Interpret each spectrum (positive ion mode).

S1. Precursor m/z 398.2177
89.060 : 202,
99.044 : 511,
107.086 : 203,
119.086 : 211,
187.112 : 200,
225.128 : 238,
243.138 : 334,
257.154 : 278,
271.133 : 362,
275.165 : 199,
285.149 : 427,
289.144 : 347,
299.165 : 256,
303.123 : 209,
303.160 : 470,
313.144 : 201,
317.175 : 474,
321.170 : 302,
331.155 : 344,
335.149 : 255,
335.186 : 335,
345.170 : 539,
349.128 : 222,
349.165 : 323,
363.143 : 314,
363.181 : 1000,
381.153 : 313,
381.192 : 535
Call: Ion C20H32NO7+, likely [M+NH4]+ of C20H28O7; structure open. Eluted at 441 s.
Assigned peaks: 381.192 C20H29O7+ loss of NH3 | 363.181 C20H27O6+ loss of H2O + NH3 | 349.165 C19H25O6+ loss of CH7NO | 345.170 C20H25O5+ loss of 2 H2O + NH3 | 335.186 C19H27O5+ loss of CH5NO2 | 335.149 C18H23O6+ loss of C2H9NO | 331.155 C19H23O5+ loss of CH9NO2 | 321.170 C18H25O5+ loss of C2H7NO2 | 317.175 C19H25O4+ loss of CH7NO3 | 313.144 C19H21O4+ loss of CH11NO3 | 303.160 C18H23O4+ loss of C2H9NO3 | 303.123 C17H19O5+ loss of C3H13NO2 | 299.165 C19H23O3+ loss of CH9NO4 | 289.144 C17H21O4+ loss of C3H11NO3 | 285.149 C18H21O3+ loss of C2H11NO4 | 275.165 C17H23O3+ loss of C3H9NO4 | 271.133 C17H19O3+ loss of C3H13NO4 | 257.154 C17H21O2+ loss of C3H11NO5 | 187.112 C13H15O+ | 119.086 C9H11+ | 107.086 C8H11+ | 99.044 C5H7O2+ | 89.060 C4H9O2+

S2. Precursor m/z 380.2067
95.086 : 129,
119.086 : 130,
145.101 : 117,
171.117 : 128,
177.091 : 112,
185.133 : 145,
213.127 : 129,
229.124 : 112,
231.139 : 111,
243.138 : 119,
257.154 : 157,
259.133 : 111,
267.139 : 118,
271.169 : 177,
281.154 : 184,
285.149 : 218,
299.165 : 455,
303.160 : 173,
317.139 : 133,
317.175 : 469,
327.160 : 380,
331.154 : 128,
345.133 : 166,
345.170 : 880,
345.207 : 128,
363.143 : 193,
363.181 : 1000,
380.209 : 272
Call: Ion C20H30NO6+, likely [M+NH4]+ of C20H26O6; structure open. Eluted at 441 s.
Assigned peaks: 380.209 C20H30NO6+ (precursor) | 363.181 C20H27O6+ loss of NH3 | 345.170 C20H25O5+ loss of H2O + NH3 | 331.154 C19H23O5+ loss of CH7NO | 327.160 C20H23O4+ loss of 2 H2O + NH3 | 317.175 C19H25O4+ loss of CH5NO2 | 317.139 C18H21O5+ loss of C2H9NO | 303.160 C18H23O4+ loss of C2H7NO2 | 299.165 C19H23O3+ loss of CH7NO3 | 285.149 C18H21O3+ loss of C2H9NO3 | 281.154 C19H21O2+ loss of CH9NO4 | 271.169 C18H23O2+ loss of C2H7NO4 | 267.139 C18H19O2+ loss of C2H11NO4 | 259.133 C16H19O3+ loss of C4H11NO3 | 257.154 C17H21O2+ loss of C3H9NO4 | 243.138 C16H19O2+ loss of C4H11NO4 | 231.139 C15H19O2+ loss of C5H11NO4 | 229.124 C15H17O2+ loss of C5H13NO4 | 213.127 C15H17O+ loss of C5H13NO5 | 185.133 C14H17+ loss of C6H13NO6 | 177.091 C11H13O2+ | 171.117 C13H15+ | 145.101 C11H13+ | 119.086 C9H11+ | 95.086 C7H11+

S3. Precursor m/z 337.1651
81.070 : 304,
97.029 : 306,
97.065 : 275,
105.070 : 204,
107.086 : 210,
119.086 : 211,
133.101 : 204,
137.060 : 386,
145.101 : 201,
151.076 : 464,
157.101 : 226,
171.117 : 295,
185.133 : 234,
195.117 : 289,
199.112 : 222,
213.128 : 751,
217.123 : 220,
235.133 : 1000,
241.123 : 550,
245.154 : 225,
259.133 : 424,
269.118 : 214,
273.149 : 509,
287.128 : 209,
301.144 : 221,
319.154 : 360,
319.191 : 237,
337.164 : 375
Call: The ion is C18H25O6+. Eluted at 442 s.
Assigned peaks: 337.164 C18H25O6+ (precursor) | 319.154 C18H23O5+ loss of H2O | 301.144 C18H21O4+ loss of 2 H2O | 287.128 C17H19O4+ loss of CH6O2 | 273.149 C17H21O3+ loss of CH2O2 + H2O | 269.118 C17H17O3+ loss of CH8O3 | 259.133 C16H19O3+ loss of C2H6O3 | 245.154 C16H21O2+ loss of C2H4O4 | 241.123 C16H17O2+ loss of C2H8O4 | 235.133 C14H19O3+ loss of C4H6O3 | 217.123 C14H17O2+ loss of C4H8O4 | 213.128 C15H17O+ loss of C3H8O5 | 199.112 C14H15O+ loss of C4H10O5 | 195.117 C15H15+ loss of C3H10O6 | 185.133 C14H17+ loss of C4H8O6 | 171.117 C13H15+ loss of C5H10O6 | 157.101 C12H13+ loss of C6H12O6 | 151.076 C9H11O2+ loss of C9H14O4 | 145.101 C11H13+ loss of C7H12O6 | 137.060 C8H9O2+ | 133.101 C10H13+ | 119.086 C9H11+ | 107.086 C8H11+ | 105.070 C8H9+ | 97.065 C6H9O+ | 97.029 C5H5O2+ | 81.070 C6H9+

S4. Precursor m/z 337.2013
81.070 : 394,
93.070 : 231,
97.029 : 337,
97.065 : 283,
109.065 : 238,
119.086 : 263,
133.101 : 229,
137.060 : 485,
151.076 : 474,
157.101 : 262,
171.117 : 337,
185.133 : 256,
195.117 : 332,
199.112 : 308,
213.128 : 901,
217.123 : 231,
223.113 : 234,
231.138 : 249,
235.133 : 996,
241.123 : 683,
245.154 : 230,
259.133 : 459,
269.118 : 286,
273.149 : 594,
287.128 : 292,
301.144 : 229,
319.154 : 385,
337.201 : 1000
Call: The ion is C19H29O5+. Eluted at 442 s.
Assigned peaks: 337.201 C19H29O5+ (precursor) | 273.149 C17H21O3+ loss of C2H8O2 | 259.133 C16H19O3+ loss of C3H10O2 | 245.154 C16H21O2+ loss of C3H8O3 | 241.123 C16H17O2+ loss of C3H12O3 | 235.133 C14H19O3+ loss of C5H10O2 | 231.138 C15H19O2+ loss of C4H10O3 | 223.113 C16H15O+ loss of C3H14O4 | 217.123 C14H17O2+ loss of C5H12O3 | 185.133 C14H17+ loss of C5H12O5 | 171.117 C13H15+ loss of C6H14O5 | 157.101 C12H13+ loss of C7H16O5 | 151.076 C9H11O2+ loss of C10H18O3 | 137.060 C8H9O2+ | 133.101 C10H13+ | 119.086 C9H11+ | 109.065 C7H9O+ | 97.065 C6H9O+ | 97.029 C5H5O2+ | 93.070 C7H9+ | 81.070 C6H9+

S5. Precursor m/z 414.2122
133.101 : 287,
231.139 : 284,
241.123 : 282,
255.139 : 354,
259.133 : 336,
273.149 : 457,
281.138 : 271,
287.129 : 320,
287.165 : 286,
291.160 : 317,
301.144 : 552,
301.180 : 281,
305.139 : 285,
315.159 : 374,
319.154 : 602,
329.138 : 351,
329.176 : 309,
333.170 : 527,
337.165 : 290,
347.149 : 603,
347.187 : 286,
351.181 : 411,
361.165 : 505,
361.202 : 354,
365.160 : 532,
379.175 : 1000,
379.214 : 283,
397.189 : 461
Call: Ion C20H32NO8+, likely [M+NH4]+ of C20H28O8; structure open. Eluted at 443 s.
Assigned peaks: 379.175 C20H27O7+ loss of H2O + NH3 | 365.160 C19H25O7+ loss of CH7NO | 361.165 C20H25O6+ loss of 2 H2O + NH3 | 351.181 C19H27O6+ loss of CH5NO2 | 347.149 C19H23O6+ loss of CH9NO2 | 337.165 C18H25O6+ loss of C2H7NO2 | 333.170 C19H25O5+ loss of CH7NO3 | 329.138 C19H21O5+ loss of CH11NO3 | 319.154 C18H23O5+ loss of C2H9NO3 | 315.159 C19H23O4+ loss of CH9NO4 | 305.139 C17H21O5+ loss of C3H11NO3 | 301.180 C19H25O3+ loss of CH7NO5 | 301.144 C18H21O4+ loss of C2H11NO4 | 291.160 C17H23O4+ loss of C3H9NO4 | 287.165 C18H23O3+ loss of C2H9NO5 | 287.129 C17H19O4+ loss of C3H13NO4 | 281.138 C15H21O5+ loss of C5H11NO3 | 273.149 C17H21O3+ loss of C3H11NO5 | 255.139 C17H19O2+ loss of C3H13NO6 | 231.139 C15H19O2+ loss of C5H13NO6 | 133.101 C10H13+

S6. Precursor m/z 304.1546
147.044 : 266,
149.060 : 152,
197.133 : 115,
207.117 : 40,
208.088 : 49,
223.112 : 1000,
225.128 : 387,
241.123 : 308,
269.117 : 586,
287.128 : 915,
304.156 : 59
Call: Ion C17H22NO4+, likely [M+NH4]+ of C17H18O4; structure open. Eluted at 444 s.
Assigned peaks: 304.156 C17H22NO4+ (precursor) | 287.128 C17H19O4+ loss of NH3 | 269.117 C17H17O3+ loss of H2O + NH3 | 241.123 C16H17O2+ loss of CH5NO2 | 225.128 C16H17O+ loss of CH5NO3 | 223.112 C16H15O+ loss of CH7NO3 | 197.133 C15H17+ loss of C2H5NO4 | 149.060 C9H9O2+ loss of C8H13NO2 | 147.044 C9H7O2+ loss of C8H15NO2

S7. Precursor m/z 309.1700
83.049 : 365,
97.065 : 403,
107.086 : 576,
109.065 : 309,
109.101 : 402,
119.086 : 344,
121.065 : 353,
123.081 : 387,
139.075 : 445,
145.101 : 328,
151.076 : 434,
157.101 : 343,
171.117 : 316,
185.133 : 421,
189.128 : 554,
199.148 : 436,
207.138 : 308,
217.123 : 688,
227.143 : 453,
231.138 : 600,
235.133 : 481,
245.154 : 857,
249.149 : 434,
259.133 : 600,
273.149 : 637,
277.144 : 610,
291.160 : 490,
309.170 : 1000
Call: The ion is C17H25O5+. Eluted at 444 s.
Assigned peaks: 309.170 C17H25O5+ (precursor) | 291.160 C17H23O4+ loss of H2O | 277.144 C16H21O4+ loss of CH4O | 273.149 C17H21O3+ loss of 2 H2O | 259.133 C16H19O3+ loss of CH6O2 | 249.149 C15H21O3+ loss of C2H4O2 | 245.154 C16H21O2+ loss of CH2O2 + H2O | 235.133 C14H19O3+ loss of C3H6O2 | 231.138 C15H19O2+ loss of C2H6O3 | 227.143 C16H19O+ loss of CH6O4 | 217.123 C14H17O2+ loss of C3H8O3 | 207.138 C13H19O2+ loss of C4H6O3 | 199.148 C15H19+ loss of C2H6O5 | 189.128 C13H17O+ loss of C4H8O4 | 185.133 C14H17+ loss of C3H8O5 | 171.117 C13H15+ loss of C4H10O5 | 157.101 C12H13+ loss of C5H12O5 | 151.076 C9H11O2+ loss of C8H14O3 | 145.101 C11H13+ loss of C6H12O5 | 139.075 C8H11O2+ loss of C9H14O3 | 123.081 C8H11O+ loss of C9H14O4 | 121.065 C8H9O+ loss of C9H16O4 | 119.086 C9H11+ loss of C8H14O5 | 109.101 C8H13+ | 109.065 C7H9O+ | 107.086 C8H11+ | 97.065 C6H9O+ | 83.049 C5H7O+

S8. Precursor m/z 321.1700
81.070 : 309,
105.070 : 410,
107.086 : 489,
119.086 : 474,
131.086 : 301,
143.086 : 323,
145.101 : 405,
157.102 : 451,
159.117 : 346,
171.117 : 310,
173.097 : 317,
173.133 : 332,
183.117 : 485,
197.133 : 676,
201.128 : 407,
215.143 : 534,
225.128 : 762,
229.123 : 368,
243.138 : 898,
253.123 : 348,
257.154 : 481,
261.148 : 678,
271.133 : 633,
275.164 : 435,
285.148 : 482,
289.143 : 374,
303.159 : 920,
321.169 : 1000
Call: The ion is C18H25O5+. Eluted at 445 s.
Assigned peaks: 321.169 C18H25O5+ (precursor) | 303.159 C18H23O4+ loss of H2O | 289.143 C17H21O4+ loss of CH4O | 285.148 C18H21O3+ loss of 2 H2O | 275.164 C17H23O3+ loss of CH2O2 | 271.133 C17H19O3+ loss of CH6O2 | 261.148 C16H21O3+ loss of C2H4O2 | 257.154 C17H21O2+ loss of CH2O2 + H2O | 253.123 C17H17O2+ loss of CH8O3 | 243.138 C16H19O2+ loss of C2H6O3 | 229.123 C15H17O2+ loss of C3H8O3 | 225.128 C16H17O+ loss of C2H8O4 | 215.143 C15H19O+ loss of C3H6O4 | 201.128 C14H17O+ loss of C4H8O4 | 197.133 C15H17+ loss of C3H8O5 | 183.117 C14H15+ loss of C4H10O5 | 173.133 C13H17+ loss of C5H8O5 | 173.097 C12H13O+ loss of C6H12O4 | 171.117 C13H15+ loss of C5H10O5 | 159.117 C12H15+ loss of C6H10O5 | 157.102 C12H13+ loss of C6H12O5 | 145.101 C11H13+ loss of C7H12O5 | 143.086 C11H11+ loss of C7H14O5 | 131.086 C10H11+ loss of C8H14O5 | 119.086 C9H11+ | 107.086 C8H11+ | 105.070 C8H9+ | 81.070 C6H9+

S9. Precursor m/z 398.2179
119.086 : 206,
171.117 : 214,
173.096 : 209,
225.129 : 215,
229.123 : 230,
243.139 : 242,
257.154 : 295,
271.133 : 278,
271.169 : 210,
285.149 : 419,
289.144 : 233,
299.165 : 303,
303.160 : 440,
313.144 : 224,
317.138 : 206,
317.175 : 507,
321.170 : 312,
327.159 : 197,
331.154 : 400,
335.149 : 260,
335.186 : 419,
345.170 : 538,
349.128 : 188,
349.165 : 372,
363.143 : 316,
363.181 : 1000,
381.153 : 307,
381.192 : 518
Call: Ion C20H32NO7+, likely [M+NH4]+ of C20H28O7; structure open. Eluted at 446 s.
Assigned peaks: 381.192 C20H29O7+ loss of NH3 | 363.181 C20H27O6+ loss of H2O + NH3 | 349.165 C19H25O6+ loss of CH7NO | 345.170 C20H25O5+ loss of 2 H2O + NH3 | 335.186 C19H27O5+ loss of CH5NO2 | 335.149 C18H23O6+ loss of C2H9NO | 331.154 C19H23O5+ loss of CH9NO2 | 327.159 C20H23O4+ loss of H9NO3 | 321.170 C18H25O5+ loss of C2H7NO2 | 317.175 C19H25O4+ loss of CH7NO3 | 317.138 C18H21O5+ loss of C2H11NO2 | 313.144 C19H21O4+ loss of CH11NO3 | 303.160 C18H23O4+ loss of C2H9NO3 | 299.165 C19H23O3+ loss of CH9NO4 | 289.144 C17H21O4+ loss of C3H11NO3 | 285.149 C18H21O3+ loss of C2H11NO4 | 271.169 C18H23O2+ loss of C2H9NO5 | 271.133 C17H19O3+ loss of C3H13NO4 | 257.154 C17H21O2+ loss of C3H11NO5 | 173.096 C12H13O+ | 171.117 C13H15+ | 119.086 C9H11+

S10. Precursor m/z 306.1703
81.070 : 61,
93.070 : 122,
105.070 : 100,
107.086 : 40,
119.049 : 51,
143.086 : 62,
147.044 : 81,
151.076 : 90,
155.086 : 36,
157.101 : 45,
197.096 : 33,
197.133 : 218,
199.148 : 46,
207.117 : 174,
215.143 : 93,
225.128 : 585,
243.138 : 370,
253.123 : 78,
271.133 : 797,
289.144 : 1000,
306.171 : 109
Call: Level 3: related to the [M+NH4]+ ion of 11a-Hydroxy-4,4,9-trimethyl-9-vinyl-1,2,3,4,9,10,11,11a-octahydrodibenzo[c,e]oxepine-5,7-dione, C=CC1(C)C=C2C(=O)OC(=O)C3=C(CCCC3(C)C)C2(O)CC1, with -C2H4 (-28.0313 Da). Ion C17H24NO4+, neutral C17H20O4. Treat the relationship as a lead only. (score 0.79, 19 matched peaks). Eluted at 447 s.
Assigned peaks: 306.171 C17H24NO4+ (precursor) | 289.144 C17H21O4+ loss of NH3 | 271.133 C17H19O3+ loss of H2O + NH3 | 253.123 C17H17O2+ loss of 2 H2O + NH3 | 243.138 C16H19O2+ loss of CH5NO2 | 225.128 C16H17O+ loss of CH7NO3 | 207.117 C16H15+ loss of CH9NO4 | 197.133 C15H17+ loss of C2H7NO4 | 197.096 C14H13O+ loss of C3H11NO3 | 157.101 C12H13+ loss of C5H11NO4 | 155.086 C12H11+ loss of C5H13NO4 | 143.086 C11H11+ loss of C6H13NO4 | 107.086 C8H11+ loss of C9H13NO4 | 105.070 C8H9+ | 93.070 C7H9+

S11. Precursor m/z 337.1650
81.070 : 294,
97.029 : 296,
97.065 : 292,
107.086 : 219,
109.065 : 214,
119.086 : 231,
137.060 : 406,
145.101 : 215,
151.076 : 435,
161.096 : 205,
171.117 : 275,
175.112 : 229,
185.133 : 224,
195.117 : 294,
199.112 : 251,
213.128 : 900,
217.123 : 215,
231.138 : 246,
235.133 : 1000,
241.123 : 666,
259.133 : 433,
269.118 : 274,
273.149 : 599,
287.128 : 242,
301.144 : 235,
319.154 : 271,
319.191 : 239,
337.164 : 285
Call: The ion is C18H25O6+. Eluted at 448 s.
Assigned peaks: 337.164 C18H25O6+ (precursor) | 319.154 C18H23O5+ loss of H2O | 301.144 C18H21O4+ loss of 2 H2O | 287.128 C17H19O4+ loss of CH6O2 | 273.149 C17H21O3+ loss of CH2O2 + H2O | 269.118 C17H17O3+ loss of CH8O3 | 259.133 C16H19O3+ loss of C2H6O3 | 241.123 C16H17O2+ loss of C2H8O4 | 235.133 C14H19O3+ loss of C4H6O3 | 231.138 C15H19O2+ loss of C3H6O4 | 217.123 C14H17O2+ loss of C4H8O4 | 213.128 C15H17O+ loss of C3H8O5 | 199.112 C14H15O+ loss of C4H10O5 | 195.117 C15H15+ loss of C3H10O6 | 185.133 C14H17+ loss of C4H8O6 | 175.112 C12H15O+ loss of C6H10O5 | 171.117 C13H15+ loss of C5H10O6 | 161.096 C11H13O+ loss of C7H12O5 | 151.076 C9H11O2+ loss of C9H14O4 | 145.101 C11H13+ loss of C7H12O6 | 137.060 C8H9O2+ | 119.086 C9H11+ | 109.065 C7H9O+ | 107.086 C8H11+ | 97.065 C6H9O+ | 97.029 C5H5O2+ | 81.070 C6H9+

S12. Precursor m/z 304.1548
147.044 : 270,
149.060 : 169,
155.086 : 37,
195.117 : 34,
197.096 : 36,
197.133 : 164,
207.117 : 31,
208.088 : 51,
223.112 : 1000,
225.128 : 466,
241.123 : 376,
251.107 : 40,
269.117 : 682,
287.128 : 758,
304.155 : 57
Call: Ion C17H22NO4+, likely [M+NH4]+ of C17H18O4; structure open. Eluted at 450 s.
Assigned peaks: 304.155 C17H22NO4+ (precursor) | 287.128 C17H19O4+ loss of NH3 | 269.117 C17H17O3+ loss of H2O + NH3 | 251.107 C17H15O2+ loss of 2 H2O + NH3 | 241.123 C16H17O2+ loss of CH5NO2 | 225.128 C16H17O+ loss of CH5NO3 | 223.112 C16H15O+ loss of CH7NO3 | 197.133 C15H17+ loss of C2H5NO4 | 149.060 C9H9O2+ loss of C8H13NO2 | 147.044 C9H7O2+ loss of C8H15NO2

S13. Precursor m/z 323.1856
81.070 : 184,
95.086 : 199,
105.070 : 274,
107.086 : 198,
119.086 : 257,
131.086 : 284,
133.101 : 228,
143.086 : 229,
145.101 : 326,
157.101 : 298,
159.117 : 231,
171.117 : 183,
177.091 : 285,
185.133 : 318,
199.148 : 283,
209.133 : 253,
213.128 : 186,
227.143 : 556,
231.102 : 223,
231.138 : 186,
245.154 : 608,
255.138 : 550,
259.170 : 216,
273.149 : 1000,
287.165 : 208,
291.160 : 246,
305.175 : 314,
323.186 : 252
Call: Ion C18H27O5+, likely [M+H]+ of C18H26O5; structure open. Eluted at 451 s.
Assigned peaks: 323.186 C18H27O5+ (precursor) | 305.175 C18H25O4+ loss of H2O | 291.160 C17H23O4+ loss of CH4O | 287.165 C18H23O3+ loss of 2 H2O | 273.149 C17H21O3+ loss of CH6O2 | 259.170 C17H23O2+ loss of CH2O2 + H2O | 255.138 C17H19O2+ loss of CH8O3 | 245.154 C16H21O2+ loss of C2H6O3 | 231.138 C15H19O2+ loss of C3H8O3 | 227.143 C16H19O+ loss of C2H8O4 | 213.128 C15H17O+ loss of C3H10O4 | 209.133 C16H17+ loss of C2H10O5 | 199.148 C15H19+ loss of C3H8O5 | 185.133 C14H17+ loss of C4H10O5 | 177.091 C11H13O2+ loss of C7H14O3 | 171.117 C13H15+ loss of C5H12O5 | 159.117 C12H15+ loss of C6H12O5 | 157.101 C12H13+ loss of C6H14O5 | 145.101 C11H13+ loss of C7H14O5 | 143.086 C11H11+ loss of C7H16O5 | 133.101 C10H13+ loss of C8H14O5 | 131.086 C10H11+ loss of C8H16O5 | 119.086 C9H11+ | 107.086 C8H11+ | 105.070 C8H9+ | 95.086 C7H11+ | 81.070 C6H9+

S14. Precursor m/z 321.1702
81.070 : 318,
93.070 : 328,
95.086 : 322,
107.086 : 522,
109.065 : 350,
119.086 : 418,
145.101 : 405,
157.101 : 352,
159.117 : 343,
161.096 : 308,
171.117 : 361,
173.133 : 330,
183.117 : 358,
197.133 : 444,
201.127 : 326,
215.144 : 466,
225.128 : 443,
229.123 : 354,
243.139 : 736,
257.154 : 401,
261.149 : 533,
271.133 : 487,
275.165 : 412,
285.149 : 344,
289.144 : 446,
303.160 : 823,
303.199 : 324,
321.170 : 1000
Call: Ion C18H25O5+, likely [M+H]+ of C18H24O5; structure open. Eluted at 452 s.
Assigned peaks: 321.170 C18H25O5+ (precursor) | 303.160 C18H23O4+ loss of H2O | 289.144 C17H21O4+ loss of CH4O | 285.149 C18H21O3+ loss of 2 H2O | 275.165 C17H23O3+ loss of CH2O2 | 271.133 C17H19O3+ loss of CH6O2 | 261.149 C16H21O3+ loss of C2H4O2 | 257.154 C17H21O2+ loss of CH2O2 + H2O | 243.139 C16H19O2+ loss of C2H6O3 | 229.123 C15H17O2+ loss of C3H8O3 | 225.128 C16H17O+ loss of C2H8O4 | 215.144 C15H19O+ loss of C3H6O4 | 201.127 C14H17O+ loss of C4H8O4 | 197.133 C15H17+ loss of C3H8O5 | 183.117 C14H15+ loss of C4H10O5 | 173.133 C13H17+ loss of C5H8O5 | 171.117 C13H15+ loss of C5H10O5 | 161.096 C11H13O+ loss of C7H12O4 | 159.117 C12H15+ loss of C6H10O5 | 157.101 C12H13+ loss of C6H12O5 | 145.101 C11H13+ loss of C7H12O5 | 119.086 C9H11+ | 109.065 C7H9O+ | 107.086 C8H11+ | 95.086 C7H11+ | 93.070 C7H9+ | 81.070 C6H9+

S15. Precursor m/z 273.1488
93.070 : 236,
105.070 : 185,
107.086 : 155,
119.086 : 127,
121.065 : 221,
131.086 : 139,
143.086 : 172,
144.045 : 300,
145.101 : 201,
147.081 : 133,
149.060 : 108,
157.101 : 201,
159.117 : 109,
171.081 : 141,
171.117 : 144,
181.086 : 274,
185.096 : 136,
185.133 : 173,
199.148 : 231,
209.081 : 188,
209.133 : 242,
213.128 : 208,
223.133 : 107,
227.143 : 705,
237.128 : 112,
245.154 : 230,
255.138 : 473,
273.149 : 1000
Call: The ion is C17H21O3+. Eluted at 453 s.
Assigned peaks: 273.149 C17H21O3+ (precursor) | 255.138 C17H19O2+ loss of H2O | 245.154 C16H21O2+ loss of CO | 237.128 C17H17O+ loss of 2 H2O | 227.143 C16H19O+ loss of CH2O2 | 223.133 C13H19O3+ loss of C4H2 | 213.128 C15H17O+ loss of C2H4O2 | 209.133 C16H17+ loss of CH2O2 + H2O | 199.148 C15H19+ loss of C2H2O3 | 185.133 C14H17+ loss of C3H4O3 | 185.096 C13H13O+ loss of C4H8O2 | 181.086 C10H13O3+ loss of C7H8 | 171.117 C13H15+ loss of C4H6O3 | 171.081 C12H11O+ loss of C5H10O2 | 159.117 C12H15+ loss of C5H6O3 | 157.101 C12H13+ loss of C5H8O3 | 149.060 C9H9O2+ loss of C8H12O | 147.081 C10H11O+ loss of C7H10O2 | 145.101 C11H13+ loss of C6H8O3 | 143.086 C11H11+ loss of C6H10O3 | 131.086 C10H11+ loss of C7H10O3 | 121.065 C8H9O+ loss of C9H12O2 | 119.086 C9H11+ loss of C8H10O3 | 107.086 C8H11+ loss of C9H10O3 | 105.070 C8H9+ loss of C9H12O3 | 93.070 C7H9+ loss of C10H12O3

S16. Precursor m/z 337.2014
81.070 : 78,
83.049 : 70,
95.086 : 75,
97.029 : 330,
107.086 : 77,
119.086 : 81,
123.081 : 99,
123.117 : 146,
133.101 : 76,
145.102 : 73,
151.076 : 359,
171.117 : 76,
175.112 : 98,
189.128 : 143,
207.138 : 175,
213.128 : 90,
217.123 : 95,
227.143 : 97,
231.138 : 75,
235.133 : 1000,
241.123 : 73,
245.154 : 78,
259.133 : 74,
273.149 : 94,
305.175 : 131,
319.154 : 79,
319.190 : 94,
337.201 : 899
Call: The ion is C19H29O5+. Eluted at 455 s.
Assigned peaks: 337.201 C19H29O5+ (precursor) | 319.190 C19H27O4+ loss of H2O | 305.175 C18H25O4+ loss of CH4O | 273.149 C17H21O3+ loss of C2H8O2 | 259.133 C16H19O3+ loss of C3H10O2 | 245.154 C16H21O2+ loss of C3H8O3 | 241.123 C16H17O2+ loss of C3H12O3 | 235.133 C14H19O3+ loss of C5H10O2 | 231.138 C15H19O2+ loss of C4H10O3 | 227.143 C16H19O+ loss of C3H10O4 | 217.123 C14H17O2+ loss of C5H12O3 | 207.138 C13H19O2+ loss of C6H10O3 | 189.128 C13H17O+ loss of C6H12O4 | 175.112 C12H15O+ loss of C7H14O4 | 171.117 C13H15+ loss of C6H14O5 | 151.076 C9H11O2+ loss of C10H18O3 | 145.102 C11H13+ loss of C8H16O5 | 133.101 C10H13+ | 123.117 C9H15+ | 123.081 C8H11O+ | 119.086 C9H11+ | 107.086 C8H11+ | 97.029 C5H5O2+ | 95.086 C7H11+ | 83.049 C5H7O+ | 81.070 C6H9+

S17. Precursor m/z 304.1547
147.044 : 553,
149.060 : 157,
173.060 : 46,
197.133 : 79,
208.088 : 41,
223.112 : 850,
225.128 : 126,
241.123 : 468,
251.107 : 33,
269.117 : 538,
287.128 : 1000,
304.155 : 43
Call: Ion C17H22NO4+, likely [M+NH4]+ of C17H18O4; structure open. Eluted at 456 s.
Assigned peaks: 304.155 C17H22NO4+ (precursor) | 287.128 C17H19O4+ loss of NH3 | 269.117 C17H17O3+ loss of H2O + NH3 | 241.123 C16H17O2+ loss of CH5NO2 | 225.128 C16H17O+ loss of CH5NO3 | 223.112 C16H15O+ loss of CH7NO3 | 197.133 C15H17+ loss of C2H5NO4 | 173.060 C11H9O2+ loss of C6H13NO2 | 149.060 C9H9O2+ loss of C8H13NO2 | 147.044 C9H7O2+ loss of C8H15NO2

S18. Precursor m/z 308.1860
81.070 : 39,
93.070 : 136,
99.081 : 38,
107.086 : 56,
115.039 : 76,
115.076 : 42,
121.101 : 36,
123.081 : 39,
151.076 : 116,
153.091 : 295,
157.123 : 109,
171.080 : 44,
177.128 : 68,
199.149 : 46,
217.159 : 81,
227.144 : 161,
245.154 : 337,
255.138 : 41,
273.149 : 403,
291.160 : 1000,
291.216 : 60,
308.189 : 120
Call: Ion C17H26NO4+, likely [M+NH4]+ of C17H22O4; structure open. Eluted at 456 s.
Assigned peaks: 308.189 C17H26NO4+ (precursor) | 291.160 C17H23O4+ loss of NH3 | 273.149 C17H21O3+ loss of H2O + NH3 | 255.138 C17H19O2+ loss of 2 H2O + NH3 | 245.154 C16H21O2+ loss of CH5NO2 | 227.144 C16H19O+ loss of CH7NO3 | 217.159 C15H21O+ loss of C2H5NO3 | 199.149 C15H19+ loss of C2H7NO4 | 177.128 C12H17O+ loss of C5H9NO3 | 157.123 C9H17O2+ loss of C8H9NO2 | 153.091 C9H13O2+ loss of C8H13NO2 | 151.076 C9H11O2+ loss of C8H15NO2 | 115.076 C6H11O2+ loss of C11H15NO2 | 115.039 C5H7O3+ loss of C12H19NO | 107.086 C8H11+ | 93.070 C7H9+

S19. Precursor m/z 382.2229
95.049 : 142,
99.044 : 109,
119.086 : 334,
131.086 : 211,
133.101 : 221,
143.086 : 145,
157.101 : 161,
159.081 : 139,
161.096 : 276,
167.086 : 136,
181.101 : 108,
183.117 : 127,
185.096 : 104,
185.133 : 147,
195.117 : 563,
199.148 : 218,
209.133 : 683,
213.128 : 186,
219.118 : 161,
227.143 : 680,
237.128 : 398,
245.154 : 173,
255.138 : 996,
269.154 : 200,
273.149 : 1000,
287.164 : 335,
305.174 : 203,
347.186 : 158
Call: Ion C20H32NO6+, likely [M+NH4]+ of C20H28O6; structure open. Eluted at 456 s.
Assigned peaks: 347.186 C20H27O5+ loss of H2O + NH3 | 305.174 C18H25O4+ loss of C2H7NO2 | 287.164 C18H23O3+ loss of C2H9NO3 | 273.149 C17H21O3+ loss of C3H11NO3 | 269.154 C18H21O2+ loss of C2H11NO4 | 255.138 C17H19O2+ loss of C3H13NO4 | 245.154 C16H21O2+ loss of C4H11NO4 | 237.128 C17H17O+ loss of C3H15NO5 | 219.118 C17H15+ loss of C3H17NO6 | 209.133 C16H17+ loss of C4H15NO6 | 199.148 C15H19+ loss of C5H13NO6 | 195.117 C15H15+ loss of C5H17NO6 | 185.133 C14H17+ loss of C6H15NO6 | 185.096 C13H13O+ loss of C7H19NO5 | 183.117 C14H15+ loss of C6H17NO6 | 181.101 C14H13+ | 167.086 C13H11+ | 161.096 C11H13O+ | 159.081 C11H11O+ | 157.101 C12H13+ | 143.086 C11H11+ | 133.101 C10H13+ | 131.086 C10H11+ | 119.086 C9H11+ | 99.044 C5H7O2+ | 95.049 C6H7O+

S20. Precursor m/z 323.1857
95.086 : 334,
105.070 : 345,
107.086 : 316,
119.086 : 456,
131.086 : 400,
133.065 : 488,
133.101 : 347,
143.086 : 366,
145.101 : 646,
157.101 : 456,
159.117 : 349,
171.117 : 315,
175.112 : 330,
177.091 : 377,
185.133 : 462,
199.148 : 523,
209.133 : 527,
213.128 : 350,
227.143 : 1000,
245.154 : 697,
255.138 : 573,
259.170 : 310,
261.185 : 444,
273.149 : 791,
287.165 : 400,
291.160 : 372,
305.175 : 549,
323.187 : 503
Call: The ion is C18H27O5+. Eluted at 457 s.
Assigned peaks: 323.187 C18H27O5+ (precursor) | 305.175 C18H25O4+ loss of H2O | 291.160 C17H23O4+ loss of CH4O | 287.165 C18H23O3+ loss of 2 H2O | 273.149 C17H21O3+ loss of CH6O2 | 261.185 C17H25O2+ loss of CH2O3 | 259.170 C17H23O2+ loss of CH2O2 + H2O | 255.138 C17H19O2+ loss of CH8O3 | 245.154 C16H21O2+ loss of C2H6O3 | 227.143 C16H19O+ loss of C2H8O4 | 213.128 C15H17O+ loss of C3H10O4 | 209.133 C16H17+ loss of C2H10O5 | 199.148 C15H19+ loss of C3H8O5 | 185.133 C14H17+ loss of C4H10O5 | 177.091 C11H13O2+ loss of C7H14O3 | 175.112 C12H15O+ loss of C6H12O4 | 171.117 C13H15+ loss of C5H12O5 | 159.117 C12H15+ loss of C6H12O5 | 157.101 C12H13+ loss of C6H14O5 | 145.101 C11H13+ loss of C7H14O5 | 143.086 C11H11+ loss of C7H16O5 | 133.101 C10H13+ loss of C8H14O5 | 133.065 C9H9O+ loss of C9H18O4 | 131.086 C10H11+ loss of C8H16O5 | 119.086 C9H11+ | 107.086 C8H11+ | 105.070 C8H9+ | 95.086 C7H11+

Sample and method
Source given for the study: environmental samples
Acquired on: Q Exactive
Study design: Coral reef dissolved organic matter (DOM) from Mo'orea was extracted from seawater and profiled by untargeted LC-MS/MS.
Material: seawater DOM (PPL extract)
Method: Q Exactive LC-MS/MS, PPL extract
Setting: coral reef, Mo'orea
Dataset: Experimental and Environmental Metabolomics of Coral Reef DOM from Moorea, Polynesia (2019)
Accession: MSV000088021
